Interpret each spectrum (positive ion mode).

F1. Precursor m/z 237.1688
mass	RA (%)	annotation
59.0497	100	C3H7O+
103.0754	33	C5H11O2+
213.9218	11
57.0339	3
117.0907	3
183.9123	2
190.9872	2
55.9348	2
172.9899	2
73.0868	2
161.1174	1
61.0080	1
Interpretation: Ion C11H25O5+, likely [M+H]+ of C11H24O5; structure open. Likely class: Organooxygen compounds. Elutes at 593 s.

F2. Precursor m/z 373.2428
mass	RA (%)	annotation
86.0966	100	C5H12N+
242.1490	31	C11H20N3O3+
131.1177	24	C6H15N2O+
243.1333	21	C11H19N2O4+
66.8854	18
225.1227	6	C11H17N2O3+
260.1594	6	C11H22N3O4+
208.0969	5
73.0288	4
192.1069	4
56.9425	3
64.8984	3
Interpretation: Ion C17H33N4O5+, likely [M+H]+ of C17H32N4O5; structure open. Elutes at 597 s.

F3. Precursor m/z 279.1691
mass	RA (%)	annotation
86.0966	100	C5H12N+
149.0226	41	C8H5O3+
166.0857	13	C9H12NO2+
120.0807	7	C8H10N+
57.0704	2
255.8767	1
Interpretation: Ion C15H23N2O3+, likely [M+H]+ of C15H22N2O3; structure open. Elutes at 618 s.
Possible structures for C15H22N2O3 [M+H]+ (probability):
  H-Ile-Phe, CCC(C)C(N)C(=O)NC(Cc1ccccc1)C(=O)O (0.17)
  H-Leu-Phe-OH, CC(C)CC(N)C(=O)NC(Cc1ccccc1)C(=O)O (0.06)
  other (0.77)

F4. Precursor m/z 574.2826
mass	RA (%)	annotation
216.1221	100	C10H18NO4+
360.1638	51	C16H26NO8+
159.0646	44	C7H11O4+
123.1166	39
574.2834	7	precursor
81.0701	7	C6H9+
84.0806	6	C5H10N+
115.0389	4	C5H7O3+
242.1373	3
102.0912	3
145.0496	2
121.0985	2
207.7790	2
Interpretation: Best ion formula, uncertain: C27H44NO12+. Elutes at 765 s.

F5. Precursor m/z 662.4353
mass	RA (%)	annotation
507.4025	100	C31H55O5+
109.1011	47	C8H13+
58.0657	29	C3H8N+
173.1164	20	C9H17O3+
67.0546	16	C5H7+
95.0856	13	C7H11+
155.1059	13	C9H15O2+
83.0857	9	C6H11+
81.0701	8	C6H9+
97.1014	6	C7H13+
69.0703	6	C5H9+
184.0728	4	C5H15NO4P+
119.0852	4
121.1010	4
Interpretation: Ion C34H65NO9P+, likely [M+H]+ of C34H64NO9P; structure open. Likely class: Glycerophospholipids. Elutes at 850 s.

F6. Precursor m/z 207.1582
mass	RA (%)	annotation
89.0598	100	C4H9O2+ (*CCOCCO)
57.0704	19	C4H9+ (*CCCC)
101.0960	14	C6H13O+ (*CCOCCCC)
133.0855	14	C6H13O3+ (*CCOCCOCCO)
55.0548	13	C4H7+
73.0651	9	C4H9O+ (*OCCCC)
151.0958	8	C6H15O4+ (*OCCOCCOCCO)
83.0857	6	C6H11+
115.9638	4
145.1212	3
107.0699	3
59.0496	3
Interpretation: C10H22O4, seen as [M+H]+; assigned to Triethylene glycol monobutyl ether, CCCCOCCOCCOCCO. Elutes at 701 s.
Possible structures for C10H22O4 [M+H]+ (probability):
  Triethylene glycol monobutyl ether, CCCCOCCOCCOCCO (0.96)
  other (0.04)

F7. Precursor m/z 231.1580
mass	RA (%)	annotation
149.1318	100	C11H17+ loss of CH6O4
167.1422	63	C11H19O+ loss of CH2O2 + H2O
231.1582	57	precursor
83.0856	25	C6H11+
81.0702	19	C6H9+
93.0699	19	C7H9+
97.0650	19	C6H9O+
159.1164	18	C12H15+ loss of H8O4
111.0802	16	C7H11O+
107.0851	15	C8H11+
69.0702	15	C5H9+
95.0855	13	C7H11+
121.1007	13	C9H13+
177.1272	12	C12H17O+ loss of 3 H2O
Interpretation: Ion C12H23O4+, likely [M+H]+ of C12H22O4; structure open. Likely class: Fatty Acyls. Elutes at 901 s.
Possible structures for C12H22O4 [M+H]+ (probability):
  Dodecanedioic acid, O=C(O)CCCCCCCCCCC(=O)O (0.39)
  other (0.61)

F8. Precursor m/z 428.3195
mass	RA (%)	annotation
89.0598	100	C4H9O2+
133.0853	46	C6H13O3+
145.1217	20	C8H17O2+
101.0962	18	C6H13O+
67.9242	8
177.1118	8	C8H17O4+
74.0970	5
59.0496	4	C3H7O+
189.1482	4	C10H21O3+
75.0846	4
110.0388	4
303.1532	4
57.0705	3
Interpretation: Ion C20H46NO8+, likely [M+NH4]+ of C20H42O8; structure open. Elutes at 760 s.
Possible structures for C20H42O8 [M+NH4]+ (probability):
  CCCCOCCOCCOCCOCCOCCOCCOCCOCC (0.19)
  CCCCCCOCCOCCOCCOCCOCCOCCOCCO (0.05)
  other (0.76)

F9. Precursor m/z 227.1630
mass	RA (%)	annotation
209.1524	100	C13H21O2+ loss of H2O
173.1317	79	C13H17+ loss of 3 H2O
133.1008	73	C10H13+ loss of C3H10O3
191.1422	44	C13H19O+ loss of 2 H2O
81.0700	25	C6H9+
163.1476	24	C12H19+ loss of CH2O2 + H2O
149.1317	22	C11H17+ loss of C2H6O3
125.0959	22
107.0854	17	C8H11+
131.0851	15	C10H11+ loss of C3H12O3
111.0804	15	C7H11O+
95.0856	14	C7H11+
121.1009	14	C9H13+
151.1111	11	C10H15O+ loss of C3H8O2
Interpretation: Level 3: related to the [M+H]+ ion of 7-methylidene-10-oxo-4-propan-2-ylundec-5-enoic acid, C=C(C=CC(CCC(=O)O)C(C)C)CCC(C)=O, with -C2H2 (-26.0157 Da). Likely C13H22O3, observed as [M+H]+. The link is tentative. Elutes at 935 s.

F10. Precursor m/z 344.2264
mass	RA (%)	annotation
89.0598	100	C4H9O2+
133.0854	84	C6H13O3+
144.1013	40
123.1163	6
87.0442	6	C4H7O2+
177.1116	5	C8H17O4+
336.8600	4
95.9260	4
78.0674	4
297.7313	4
62.0233	4
Interpretation: Composition C14H34NO8+; not identified further. Likely class: Organooxygen compounds. Elutes at 554 s.

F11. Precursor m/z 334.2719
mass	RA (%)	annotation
334.2723	100	precursor
242.2104	16	C14H28NO2+ loss of C7H8
91.0542	15	C7H7+
58.0656	4	C3H8N+
67.8829	1
136.9942	1
180.8021	1
52.9066	1
104.9978	1
55.0763	1
Interpretation: Ion C21H36NO2+, likely [M]+ of C21H36NO2; structure open. Likely class: Benzene and substituted derivatives. Elutes at 879 s.
Possible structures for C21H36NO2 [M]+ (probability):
  C[N+](C)(CCCCCCCCCCCC(=O)O)Cc1ccccc1 (in silico) (0.20)
  other (0.80)

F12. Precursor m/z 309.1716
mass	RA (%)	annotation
197.0470	100	C6H13O5S+
151.0417	67	C5H11O3S+
59.0497	16	C3H7O+
71.0859	13	C5H11+
103.0390	11	C4H7O3+
57.0704	9	C4H9+
77.0058	8	C2H5OS+
93.0007	7	C2H5O2S+
121.0314	6	C4H9O2S+
309.1713	5	precursor
179.0364	5	C6H11O4S+
117.0909	3
263.1675	1
Interpretation: Level 4: C14H29O5S+. Elutes at 928 s.

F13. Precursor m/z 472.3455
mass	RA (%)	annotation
89.0598	100	C4H9O2+
133.0852	41	C6H13O3+
66.9262	30
145.1218	20	C8H17O2+
101.0962	11	C6H13O+
57.0703	9	C4H9+
177.1119	9	C8H17O4+
195.2266	5
129.9553	5
189.1469	5
89.0867	4
Interpretation: Ion C22H50NO9+, likely [M+NH4]+ of C22H46O9; structure open. Elutes at 768 s.
Possible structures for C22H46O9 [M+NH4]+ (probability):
  CCCCOCCOCCOCCOCCOCCOCCOCCOCCOCC (0.30)
  CCCCCCOCCOCCOCCOCCOCCOCCOCCOCCO (0.10)
  other (0.60)

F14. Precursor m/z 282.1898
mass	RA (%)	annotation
103.0389	100	C4H7O3+
147.1009	69	C7H15O3+
89.0599	62	C4H9O2+
145.1218	56	C8H17O2+
163.0961	51	C7H15O4+
59.0497	50	C3H7O+
103.0751	44	C5H11O2+
101.0960	22	C6H13O+
87.0442	21	C4H7O2+
107.0703	10	C4H11O3+
55.0547	6	C4H7+
57.0704	6	C4H9+
265.1637	6	C12H25O6+ loss of NH3
73.0650	5	C4H9O+
Interpretation: Ion C12H28NO6+, likely [M+NH4]+ of C12H24O6; structure open. Likely class: Carboxylic acids and derivatives. Elutes at 744 s.
Possible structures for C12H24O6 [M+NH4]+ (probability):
  2-[2-[2-(2-butoxyethoxy)ethoxy]ethoxy]acetic acid, CCCCOCCOCCOCCOCC(=O)O (0.51)
  other (0.49)

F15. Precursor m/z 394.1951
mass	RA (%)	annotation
72.0811	100	C4H10N+
229.1172	12	C10H17N2O4+
166.0853	10	C9H12NO2+
265.1548	5	C14H21N2O3+
120.0805	3
55.0548	2
74.0969	1
Interpretation: Ion C19H28N3O6+, likely [M+H]+ of C19H27N3O6; structure open. Elutes at 610 s.
Possible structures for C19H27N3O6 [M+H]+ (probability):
  Glu-Val-Phe, CC(C)C(NC(=O)C(N)CCC(=O)O)C(=O)NC(Cc1ccccc1)C(=O)O (0.10)
  CC(C)C(NC(=O)CCC(N)C(=O)O)C(=O)NC(Cc1ccccc1)C(=O)O (in silico) (0.10)
  Val-Phe-Glu, CC(C)C(N)C(=O)NC(Cc1ccccc1)C(=O)NC(CCC(=O)O)C(=O)O (0.04)
  Val-Glu-Phe, CC(C)C(N)C(=O)NC(CCC(=O)O)C(=O)NC(Cc1ccccc1)C(=O)O (0.04)
  other (0.72)

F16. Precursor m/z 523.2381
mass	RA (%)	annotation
120.0806	100	C8H10N+
295.1277	51	C14H19N2O5+
229.1180	48	C10H17N2O4+
201.1229	46	C9H17N2O3+
148.0599	35	C5H10NO4+
72.0810	28	C4H10N+
66.9580	13
66.9615	7
249.1222	6	C13H17N2O3+
367.9313	4
240.8750	4
145.8901	3
383.3531	3
102.0554	3
Interpretation: Ion C24H35N4O9+, likely [M+H]+ of C24H34N4O9; structure open. Elutes at 571 s.
Possible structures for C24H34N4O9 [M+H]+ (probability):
  CC(C)CC(N)C(=O)NC(CC(=O)O)C(=O)NC(Cc1ccccc1)C(=O)NC(CCC(=O)O)C(=O)O (in silico) (0.15)
  CCC(C)C(N)C(=O)NC(CC(=O)O)C(=O)NC(Cc1ccccc1)C(=O)NC(CCC(=O)O)C(=O)O (in silico) (0.03)
  other (0.82)

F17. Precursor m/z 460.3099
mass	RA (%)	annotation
89.0598	100	C4H9O2+
133.0855	67	C6H13O3+
177.1115	21	C8H17O4+
335.1969	3
Interpretation: Ion C20H46NO10+, likely [M+NH4]+ of C20H42O10; structure open. Likely class: Organooxygen compounds. Elutes at 581 s.
Possible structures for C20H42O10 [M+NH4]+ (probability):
  OCCOCCOCCOCCOCCCCOCCOCCOCCOCCO (0.48)
  PEG-10EO, CCOCCOCCOCCOCCOCCOCCOCCOCCOCCO (0.08)
  other (0.44)

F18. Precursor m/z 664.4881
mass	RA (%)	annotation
523.4700	100	C33H63O4+
509.4082	34	C30H55NO5+•
109.1010	33	C8H13+
95.0857	29	C7H11+
69.0702	21	C5H9+
83.0855	21	C6H11+
97.1012	20	C7H13+
81.0702	19	C6H9+
71.0859	14	C5H11+
57.0703	14	C4H9+
58.0656	11	C3H8N+
123.1164	11
67.0546	10	C5H7+
508.4048	6
Interpretation: Composition C35H71NO8P+; not identified further. Elutes at 850 s.

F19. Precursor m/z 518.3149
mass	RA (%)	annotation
103.0389	100	C4H7O3+
89.0598	74	C4H9O2+
133.0854	53	C6H13O3+
87.0444	21	C4H7O2+
175.0955	10	C8H15O4+
177.1109	9
147.0651	7	C6H11O4+
272.3227	6
263.3275	6
Interpretation: Ion C22H48NO12+, likely [M+NH4]+ of C22H44O12; structure open. Elutes at 606 s.
Possible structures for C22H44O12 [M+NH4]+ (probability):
  CCOC(=O)COCCOCCOCCOCCOCCOCCOCCOCCOCCO (in silico) (0.20)
  COC(=O)CCOCCOCCOCCOCCOCCOCCOCCOCCOCCO (0.03)
  other (0.77)

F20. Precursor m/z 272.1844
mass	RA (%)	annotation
272.1843	100	precursor
58.0657	90	C3H8N+
123.1165	22
140.1425	11	C9H18N+
84.0809	5	C5H10N+
81.0701	4	C6H9+
115.0388	4
133.0490	2
74.0968	2
97.0764	1
Interpretation: Ion C14H26NO4+, likely [M+H]+ of C14H25NO4; structure open. Elutes at 573 s.
Possible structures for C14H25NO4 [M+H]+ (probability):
  COC(=O)CCC(=O)OC1CC(C)(C)NC(C)(C)C1 (0.25)
  CC1(C)CC(OC(=O)CCCC(=O)O)CC(C)(C)N1 (0.23)
  CC(CC(=O)OC1CC(C)(C)NC(C)(C)C1)C(=O)O (0.04)
  other (0.48)

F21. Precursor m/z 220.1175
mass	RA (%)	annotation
90.0551	100	C3H8NO2+
202.1067	47	C9H16NO4+ loss of H2O
220.1169	40	precursor
184.0962	24	C9H14NO3+ loss of 2 H2O
205.1576	21
116.0343	11	C4H6NO3+ (*C(=O)NCCC(=O)O)
85.0649	5
103.0754	5	C5H11O2+ (*C(O)C(C)(C)CO)
124.0749	4	C7H10NO+ loss of C2H8O4
98.0237	3	C4H4NO2+
174.1119	3	C8H16NO3+ loss of CH2O2
196.9331	3
197.0246	2
72.0447	2	C3H6NO+
Interpretation: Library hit: pantothenic acid; C9H17NO5; [M+H]+; CC(C)(CO)C(O)C(=O)NCCC(=O)O. Elutes at 203 s.

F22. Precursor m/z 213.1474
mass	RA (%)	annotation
149.1318	100	C11H17+ loss of CH2O2 + H2O
83.0858	73	C6H11+
69.0702	62	C5H9+
195.1368	58	C12H19O2+ loss of H2O
93.0700	53	C7H9+
167.1425	40	C11H19O+ loss of CH2O2
81.0703	35	C6H9+
95.0855	34	C7H11+
97.0649	33	C6H9O+
111.0804	31	C7H11O+
107.0852	30	C8H11+
57.0704	25	C4H9+
121.1008	24	C9H13+ loss of C3H8O3
85.0650	23	C5H9O+
Interpretation: Putatively Dodecanedioic acid (C12H22O4, [M+H-H2O]+): O=C(O)CCCCCCCCCCC(=O)O In shorthand, FA 12:1;O2. Branching and double-bond position are not determined by this spectrum. Elutes at 901 s.

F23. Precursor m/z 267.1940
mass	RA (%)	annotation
249.1841	100	C16H25O2+ loss of H2O
231.1732	72	C16H23O+ loss of 2 H2O
203.1788	58	C15H23+ loss of CH2O2 + H2O
189.1632	50	C14H21+ loss of C2H6O3
163.1472	39	C12H19+
221.1885	39
213.1628	37	C16H21+ loss of 3 H2O
207.1734	32	C14H23O+ loss of C2H4O2
147.1160	32	C11H15+
133.1007	30	C10H13+
177.1632	29	C13H21+ loss of C3H6O3
161.1319	26	C12H17+
95.0856	22	C7H11+
173.1318	21	C13H17+ loss of C3H10O3
Interpretation: Ion C16H27O3+, likely [M+H]+ of C16H26O3; structure open. Elutes at 936 s.

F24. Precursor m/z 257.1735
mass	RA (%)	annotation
257.1733	100	precursor
175.1475	98	C13H19+ loss of CH6O4
221.1527	52	C14H21O2+ loss of 2 H2O
193.1586	45	C13H21O+ loss of CH2O2 + H2O
203.1415	40
137.0954	27	C9H13O+
95.0856	26	C7H11+
119.0852	25	C9H11+
151.1478	23	C11H19+
133.1004	14	C10H13+
121.1007	13	C9H13+
109.1006	13	C8H13+
185.1319	11	C14H17+ loss of H8O4
83.0856	10	C6H11+
Interpretation: Composition C14H25O4+; not identified further. Likely class: Fatty Acyls. Elutes at 962 s.

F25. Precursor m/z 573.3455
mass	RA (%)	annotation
103.0389	100	C4H7O3+
89.0598	76	C4H9O2+
66.9566	29
101.0960	22	C6H13O+
73.0652	8	C4H9O+
57.0704	8	C4H9+
133.0854	7	C6H13O3+
87.0442	7	C4H7O2+
59.0497	6	C3H7O+
131.0695	6	C6H11O3+
55.0547	6	C4H7+
469.7475	6
324.3242	6
257.0468	6
Interpretation: Composition C26H53O13+; not identified further. Another ion of the same compound would help confirm this. Elutes at 804 s.

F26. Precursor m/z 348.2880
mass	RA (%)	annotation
348.2883	100	precursor
256.2261	15	C15H30NO2+ loss of C7H8
91.0542	14	C7H7+
58.0655	1	C3H8N+
Interpretation: Ion C22H38NO2+, likely [M]+ of C22H38NO2; structure open. Elutes at 924 s.
Possible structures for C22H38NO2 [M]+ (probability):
  C[N+](C)(CCCCCCCCCCCCC(=O)O)Cc1ccccc1 (in silico) (0.16)
  Benzyl-(1-methoxycarbonyl-undecyl)-dimethyl-ammonium, CCCCCCCCCCC(C(=O)OC)[N+](C)(C)Cc1ccccc1 (0.07)
  other (0.77)

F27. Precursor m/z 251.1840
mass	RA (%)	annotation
89.0598	100	C4H9O2+
98.9841	40
59.0497	36	C3H7O+
133.0854	25	C6H13O3+
57.0705	15	C4H9+
101.0960	14	C6H13O+
55.0548	7	C4H7+
145.1218	7	C8H17O2+
117.0905	6	C6H13O2+
83.0857	5	C6H11+
195.1214	5
107.0703	4
151.0959	3
73.0651	3
Interpretation: Ion C12H27O5+, likely [M+H]+ of C12H26O5; structure open. Elutes at 727 s.
Possible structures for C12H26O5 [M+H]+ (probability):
  Tetraethyleneglycol monobutyl ether, CCCCOCCOCCOCCOCCO (0.24)
  other (0.76)

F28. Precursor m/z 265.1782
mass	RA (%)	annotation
265.1786	100	precursor
153.0541	21	C8H9O3+
209.1159	17
141.0539	16	C7H9O3+
135.0107	13
223.1321	8	C13H19O3+ loss of C3H6
153.0213	6
219.1731	6
149.1312	6
107.0854	6	C8H11+
191.1421	5	C13H19O+ loss of C3H6O2
195.0999	5
57.0704	5	C4H9+
125.0231	4	C6H5O3+
Interpretation: Composition C16H25O3+; not identified further. Elutes at 942 s.

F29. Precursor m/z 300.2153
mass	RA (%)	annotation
86.0966	100	C5H12N+
300.2156	63	precursor
123.1165	26
143.0935	16
193.1376	7
216.1221	5	C10H18NO4+ loss of C6H12
250.1539	5
112.1118	4	C7H14N+
202.1066	4	C9H16NO4+ loss of C7H14
245.1489	3
81.0700	3
115.0389	3
85.0650	3
165.1068	2
Interpretation: Best ion formula, uncertain: C16H30NO4+. Elutes at 589 s.

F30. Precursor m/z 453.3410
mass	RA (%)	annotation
453.3415	100	precursor
435.3311	50	C24H43N4O3+ loss of H2O
209.1640	16	C12H21N2O+
336.2264	15
210.1479	13	C12H20NO2+
226.1902	7	C12H24N3O+
326.2781	5
100.1121	5	C6H14N+
417.3205	2	C24H41N4O2+ loss of 2 H2O
335.2418	2
228.1586	2
227.1742	1
343.3057	1
Interpretation: Composition C24H45N4O4+; not identified further. Likely class: Lactams. Elutes at 629 s.

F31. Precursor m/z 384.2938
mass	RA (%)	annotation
89.0598	100	C4H9O2+
133.0853	49	C6H13O3+
101.0962	17	C6H13O+
145.1220	15	C8H17O2+
67.0400	15
177.1116	9	C8H17O4+
117.0908	5	C6H13O2+
74.0965	5
339.2350	5
308.8752	5
59.0495	4
341.3016	4
67.0430	4
Interpretation: Ion C18H42NO7+, likely [M+NH4]+ of C18H38O7; structure open. Elutes at 749 s.
Possible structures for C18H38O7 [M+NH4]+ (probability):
  CCCCOCCOCCOCCOCCOCCOCCOCC (0.48)
  CCCCCCOCCOCCOCCOCCOCCOCCO (0.07)
  other (0.45)

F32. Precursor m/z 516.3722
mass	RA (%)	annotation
89.0598	100	C4H9O2+
133.0857	43	C6H13O3+
101.0960	10	C6H13O+
145.1221	9	C8H17O2+
275.8436	7
370.8450	7
57.0706	6	C4H9+
95.9616	6
Interpretation: Ion C24H54NO10+, likely [M+NH4]+ of C24H50O10; structure open. Elutes at 776 s.
Possible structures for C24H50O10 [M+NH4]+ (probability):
  CCCCOCCOCCOCCOCCOCCOCCOCCOCCOCCOCC (0.18)
  CCCCCCOCCOCCOCCOCCOCCOCCOCCOCCOCCO (0.07)
  other (0.75)

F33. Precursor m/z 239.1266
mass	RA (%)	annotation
163.0746	100	C10H11O2+ loss of C3H8O2
59.0497	91	C3H7O+
105.0334	71	C7H5O+
221.1525	12
57.0340	6	C3H5O+
89.0597	6	C4H9O2+
109.0649	5	C7H9O+
95.0860	4	C7H11+
123.0435	3
107.0850	3
57.0042	3
123.0806	3
Interpretation: Ion C13H19O4+, likely [M+H]+ of C13H18O4; structure open. Elutes at 883 s.
Possible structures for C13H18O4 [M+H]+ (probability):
  1-(2-hydroxypropoxy)propan-2-yl benzoate, CC(O)COCC(C)OC(=O)c1ccccc1 (0.10)
  other (0.90)

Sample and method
Sample origin: Maribacter aestuarii
Mass spectrometer: Q Exactive Plus
Preparation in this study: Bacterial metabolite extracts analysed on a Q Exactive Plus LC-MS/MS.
Setting: Wadden Sea isolate
Material: bacterial metabolite extract
Dataset: microbeMASST submission MPI Bremen
